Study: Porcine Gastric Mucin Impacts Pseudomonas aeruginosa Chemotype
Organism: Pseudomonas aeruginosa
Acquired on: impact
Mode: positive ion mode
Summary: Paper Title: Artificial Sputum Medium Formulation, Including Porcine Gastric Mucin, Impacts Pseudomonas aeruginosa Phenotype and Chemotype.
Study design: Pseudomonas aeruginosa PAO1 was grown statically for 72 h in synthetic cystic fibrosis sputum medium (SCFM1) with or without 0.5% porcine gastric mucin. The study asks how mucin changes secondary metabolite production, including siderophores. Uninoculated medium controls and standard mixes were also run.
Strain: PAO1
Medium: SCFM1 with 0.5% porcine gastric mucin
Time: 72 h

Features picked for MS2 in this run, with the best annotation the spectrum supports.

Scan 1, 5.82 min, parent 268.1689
91.057  2, 110.975  4, 130.064  2, 133.972  2, 144.045  2, 145.052  23 [C9H7NO+•], 146.054  4, 149.133  2, 158.059  15 [C10H8NO+], 159.068  71 [C10H9NO+•], 161.181  2, 162.936  2, 165.089  2, 169.080  2, 172.075  16 [C11H10NO+], 174.086  3, 177.044  3, 183.067  52 [C12H9NO+•], 194.100  2, 196.075  33 [C13H10NO+], 198.092  8 [C13H12NO+], 209.083  3, 210.090  100 [C14H12NO+], 212.104  7, 213.107  3, 224.107  13 [C15H14NO+], 235.119  2, 268.170  47 [C18H22NO+ (precursor)]
Likely formula C18H21NO ([M+H]+, ion C18H22NO+). Likely class: Quinolines and derivatives.
Ranked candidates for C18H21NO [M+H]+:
  CCCCCC=CC=Cc1cc(=O)c2ccccc2[nH]1 (in silico) (0.11)
  CCCCC=C1CC1c1[nH]c2ccccc2c(=O)c1C (0.05)
  not listed (0.84)

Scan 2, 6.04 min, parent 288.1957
116.048  2, 120.043  2 [C7H6NO+], 130.064  4 [C9H8N+], 144.044  10 [C9H6NO+], 145.048  2, 158.059  11 [C10H8NO+], 159.067  100 [C10H9NO+•], 160.070  8, 161.073  1, 162.054  15 [C9H8NO2+], 172.075  21 [C11H10NO+], 173.080  5, 175.062  5, 184.075  1, 186.091  29 [C12H12NO+], 187.095  5, 188.070  1 [C11H10NO2+], 200.106  2 [C13H14NO+], 214.123  3 [C14H16NO+], 228.141  1, 242.152  2, 270.184  3 [C18H24NO+], 288.196  80 [C18H26NO2+ (precursor)]
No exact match. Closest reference: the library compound, CCCCCCCCCc1c(C)c(O)c2ccccc2[n+]1[O-] ([M+H]+ 302.2115), shifted by -14.0157 (-CH2). So [M+H]+ of C18H25NO2. Most simply one CH2 fewer (demethylated form or lower homolog), position undetermined. The formula is firmer than the structure.

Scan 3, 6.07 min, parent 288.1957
116.045  3, 130.064  5, 144.044  10 [C9H6NO+], 145.050  2, 159.068  100 [C10H9NO+•], 160.071  12, 162.054  15 [C9H8NO2+], 172.075  23 [C11H10NO+], 175.061  8, 186.091  29 [C12H12NO+], 189.074  1, 200.105  3, 214.123  4 [C14H16NO+], 228.136  2, 242.151  4, 270.187  4, 288.195  85 [C18H26NO2+ (precursor)]
Composition C18H26NO2+; not identified further. Likely class: Quinolines and derivatives.

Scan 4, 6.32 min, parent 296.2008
107.048  3, 129.069  1, 159.066  10 [C10H9NO+•], 160.071  2, 168.080  14 [C12H10N+], 170.056  2, 172.074  5 [C11H10NO+], 184.075  100 [C12H10NO+], 185.082  83 [C12H11NO+•], 186.087  9, 199.097  2, 209.086  1, 266.152  1, 296.200  9 [C20H26NO+ (precursor)]
The ion is best explained as C20H26NO+.

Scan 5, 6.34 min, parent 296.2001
145.053  1, 159.068  32 [C10H9NO+•], 160.070  5, 168.079  10, 172.074  11 [C11H10NO+], 173.079  2, 184.075  100 [C12H10NO+], 185.082  64 [C12H11NO+•], 187.093  1, 196.078  1, 198.092  2, 296.199  10 [C20H26NO+ (precursor)]
Precursor ion composition C20H26NO+; no structure assigned.

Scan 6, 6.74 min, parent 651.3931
71.049  6 [C4H7O+], 81.072  3, 85.027  25 [C4H5O2+], 95.049  4, 105.069  7 [C8H9+], 111.042  13, 112.045  6, 113.057  3, 123.940  3, 125.060  3, 129.054  43 [C6H9O3+], 135.118  20, 147.064  34 [C6H11O4+], 153.126  98 [C10H17O+], 154.130  21, 159.066  6, 171.137  100 [C10H19O2+], 183.062  7, 189.146  16, 197.083  5, 213.075  16 [C10H13O5+], 239.091  25 [C12H15O5+], 257.100  15 [C12H17O6+], 275.112  11 [C12H19O7+], 293.123  20 [C12H21O8+], 319.220  6, 359.284  4, 507.084  3
Likely formula C32H58O13 ([M+H]+, ion C32H59O13+). Likely class: Fatty Acyls.
Ranked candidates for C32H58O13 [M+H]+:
  Rha-Rha-C10-C10, CCCCCCCC(CC(=O)O)OC(=O)CC(CCCCCCC)OC1OC(C)C(O)C(O)C1OC1OC(C)C(O)C(O)C1O (0.49)
  CCCCCCCC(CC(=O)O)OC(=O)CC(CCCCCCC)OC1OC(C)C(O)C(OC2OC(C)C(O)C(O)C2O)C1O (0.08)
  not listed (0.43)

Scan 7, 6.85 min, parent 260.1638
84.958  18, 130.065  5 [C9H8N+], 133.049  9, 147.067  26 [C9H9NO+•], 172.072  7, 175.062  100 [C10H9NO2+•], 177.067  5, 182.983  4, 188.070  40 [C11H10NO2+], 200.108  7, 227.138  6, 260.163  93 [C16H22NO2+ (precursor)]
[M+H]+ of C16H21NO2. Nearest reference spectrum 2-heptyl-3-hydroxy-4(1H)-Quinolone, CCCCCCCc1[nH]c2ccccc2c(=O)c1O; the fit is partial, so an isomer is as likely. Compound class: Organoheterocyclic compounds / Quinolines and derivatives.

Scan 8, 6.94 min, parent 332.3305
65.037  7, 91.053  85, 105.082  8, 119.095  7, 122.065  7, 143.994  8, 161.105  7, 165.096  6, 193.017  7, 207.030  8, 236.142  7, 240.268  100 [C16H34N+], 296.149  9, 332.330  65 [C23H42N+ (precursor)]
[M]+ of C23H42N: Benzyl-dimethyl-tetradecylammonium, CCCCCCCCCCCCCC[N+](C)(C)Cc1ccccc1, or an isomer much like it. Likely class: Benzene and substituted derivatives.
Ranked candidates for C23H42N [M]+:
  Benzyl-dimethyl-tetradecylammonium, CCCCCCCCCCCCCC[N+](C)(C)Cc1ccccc1 (0.34)
  benzyl-ethyl-methyl-tridecylazanium, CCCCCCCCCCCCC[N+](C)(CC)Cc1ccccc1 (0.04)
  not listed (0.62)

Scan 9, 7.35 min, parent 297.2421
69.068  32, 79.053  50 [C6H7+], 83.047  21, 93.069  55, 95.084  86, 97.102  20, 98.065  11, 107.084  47, 121.100  46 [C9H13+], 125.095  100 [C8H13O+], 131.083  52, 135.116  32 [C10H15+], 137.131  12 [C10H17+], 145.101  24 [C11H13+], 149.133  16, 151.149  16, 153.128  14 [C10H17O+], 159.117  11 [C12H15+], 163.148  9 [C12H19+], 169.045  6, 171.117  14, 173.132  8, 181.157  23 [C12H21O+], 197.153  10 [C12H21O2+], 201.971  6, 219.174  6 [C15H23O+], 251.235  38 [C17H31O+], 279.233  20 [C18H31O2+]
Composition C18H33O3+; not identified further.

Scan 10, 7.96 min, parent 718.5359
81.068  6, 99.117  8 [C7H15+], 121.101  6 [C9H13+], 147.079  6 [C10H11O+], 150.975  5, 184.072  90 [C5H15NO4P+], 239.235  6 [C16H31O+], 248.920  7, 262.108  5 [C14H16NO4+], 265.248  13, 292.793  5, 308.287  6, 339.289  12 [C21H39O3+], 361.282  6, 364.283  5 [C22H38NO3+], 374.263  6, 404.174  6, 425.221  11, 454.284  11, 537.487  6 [C34H65O4+], 575.506  22, 577.517  100 [C37H69O4+], 578.519  49, 586.662  6, 639.982  5, 645.438  6, 687.461  6, 716.509  8
Composition C39H77NO8P+; not identified further. Likely class: Glycerophospholipids.

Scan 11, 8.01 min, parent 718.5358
69.073  4, 91.053  3, 109.104  4, 151.153  3, 184.073  37 [C5H15NO4P+], 236.953  3, 239.235  10, 262.215  3, 301.168  3, 308.301  6, 313.277  8, 339.285  3, 353.068  3, 383.116  3, 414.651  3, 421.348  3, 455.124  3, 480.346  3, 503.112  4, 527.806  3, 542.486  3, 556.404  3, 569.115  3, 575.504  20 [C37H67O4+], 577.518  100 [C37H69O4+], 578.521  41, 597.949  3, 698.373  3
Composition C39H77NO8P+; not identified further. Likely class: Glycerophospholipids.

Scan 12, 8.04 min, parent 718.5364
95.083  5, 99.117  6 [C7H15+], 109.101  6 [C8H13+], 111.114  5, 125.095  6 [C8H13O+], 137.131  6, 159.115  4, 181.158  4, 184.073  55 [C5H15NO4P+], 239.236  12 [C16H31O+], 245.223  4, 265.250  6, 277.951  3, 282.277  6 [C18H36NO+], 308.292  8, 362.177  3, 373.213  4, 389.766  4, 405.077  3, 419.157  3, 503.129  3, 556.355  3, 574.385  3, 575.505  14, 577.519  100 [C37H69O4+], 630.228  3, 655.285  4, 714.964  3
Composition C39H77NO8P+; not identified further. Likely class: Glycerophospholipids.
